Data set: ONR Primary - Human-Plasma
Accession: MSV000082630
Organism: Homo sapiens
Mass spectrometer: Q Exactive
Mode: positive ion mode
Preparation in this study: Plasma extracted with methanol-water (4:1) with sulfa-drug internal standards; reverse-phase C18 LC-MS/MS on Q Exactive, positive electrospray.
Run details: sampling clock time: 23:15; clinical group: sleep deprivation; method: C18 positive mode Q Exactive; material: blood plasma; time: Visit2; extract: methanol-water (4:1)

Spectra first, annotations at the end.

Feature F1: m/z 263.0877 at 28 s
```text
{56.050, 6} C3H6N+
{85.028, 12} C4H5O2+
{102.055, 8} C4H8NO2+
{130.050, 100} C5H8NO3+
{142.032, 17}
{160.061, 4} C6H10NO4+
{170.027, 4}
```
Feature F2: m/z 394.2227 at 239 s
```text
{135.080, 44} C9H11O+
{195.919, 2}
{209.117, 100} C12H17O3+ (piece *C(C)(C)c1ccc(OCC(O)CO)cc1)
{210.121, 5}
{357.263, 3}
```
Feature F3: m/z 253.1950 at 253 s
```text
{59.084, 3}
{145.101, 3} C11H13+
{147.118, 4} C11H15+
{157.101, 8} C12H13+ (loss of C7H12)
{159.117, 5} C12H15+ (loss of C7H10)
{169.100, 4} C13H13+ (loss of C6H12)
{183.117, 5} C14H15+ (loss of C5H10)
{197.132, 23} C15H17+ (loss of C4H8)
{199.832, 4}
{253.195, 100} C19H25+ (precursor)
```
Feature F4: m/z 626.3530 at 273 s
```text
{53.021, 5}
{76.039, 8} C2H6NO2+
{79.081, 6}
{215.180, 8} C16H23+
{252.956, 9}
{321.256, 13} C24H33+
{339.267, 13}
{374.432, 7}
{414.300, 100} C26H40NO3+
{415.307, 8}
{508.679, 8}
{561.399, 8}
```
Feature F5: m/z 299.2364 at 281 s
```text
{56.987, 4}
{64.930, 5}
{81.033, 6} C5H5O+
{95.086, 12} C7H11+
{105.070, 6} C8H9+
{111.080, 6} C7H11O+
{119.085, 5} C9H11+
{135.116, 6} C10H15+
{147.117, 8} C11H15+
{159.080, 7} C11H11O+
{161.132, 10} C12H17+
{171.117, 6} C13H15+
{281.226, 38} C21H29+ (loss of H2O)
{299.236, 100} C21H31O+ (precursor)
```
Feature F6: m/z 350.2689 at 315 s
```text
{60.897, 6}
{67.007, 6}
{200.098, 6}
{318.242, 13} C20H32NO2+ (loss of CH4O)
{332.259, 7} C21H34NO2+ (loss of H2O)
{350.269, 100} C21H36NO3+ (precursor)
```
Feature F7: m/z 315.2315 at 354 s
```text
{51.990, 3}
{81.070, 6} C6H9+
{97.065, 100} C6H9O+
{109.065, 87} C7H9O+
{137.096, 5} C9H13O+
{239.181, 5}
{255.210, 5} C19H27+ (loss of C2H4O2)
{271.208, 5}
{279.210, 6} C21H27+ (loss of 2 H2O)
{297.221, 9} C21H29O+ (loss of H2O)
{315.232, 73} C21H31O2+ (precursor)
```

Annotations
F1 (263.0877): C9H15N2O7+; most likely C9H14N2O7 as [M+H]+. No structure assigned.
Possible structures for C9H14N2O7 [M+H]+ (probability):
O=CN(CCN(CC(=O)O)CC(=O)O)CC(=O)O (in silico) (21%)
not listed (79%)
F2 (394.2227): C21H28O6, seen as [M+NH4]+; assigned to Bisphenol A bis(2,3-dihydroxypropyl) ether, CC(C)(c1ccc(OCC(O)CO)cc1)c1ccc(OCC(O)CO)cc1. Class: Benzene and substituted derivatives.
Possible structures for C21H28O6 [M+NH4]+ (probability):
Bisphenol A bis(2,3-dihydroxypropyl) ether, CC(C)(c1ccc(OCC(O)CO)cc1)c1ccc(OCC(O)CO)cc1 (90%)
not listed (10%)
F3 (253.1950): Ion formula C19H25+; adduct and structure open.
F4 (626.3530): C32H52NO11+; most likely C32H51NO11 as [M+H]+. No structure assigned.
Possible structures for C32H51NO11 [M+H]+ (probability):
Glycochenodeoxycholic acid 3-glucuronide, CC(CCC(=O)NCC(=O)O)C1CCC2C3C(O)CC4CC(OC5OC(C(=O)O)C(O)C(O)C5O)CCC4(C)C3CCC12C (24%)
CC(CCC(=O)NCC(=O)O)C1CCC2C3CCC4CC(OC5OC(C(=O)O)C(O)C(O)C5O)CCC4(C)C3CC(O)C12C (in silico) (11%)
not listed (65%)
F5 (299.2364): Ion formula C21H31O+; adduct and structure open. Class: Steroids and steroid derivatives.
F6 (350.2689): Ion formula C21H36NO3+; adduct and structure open.
F7 (315.2315): Ion formula C21H31O2+; adduct and structure open.
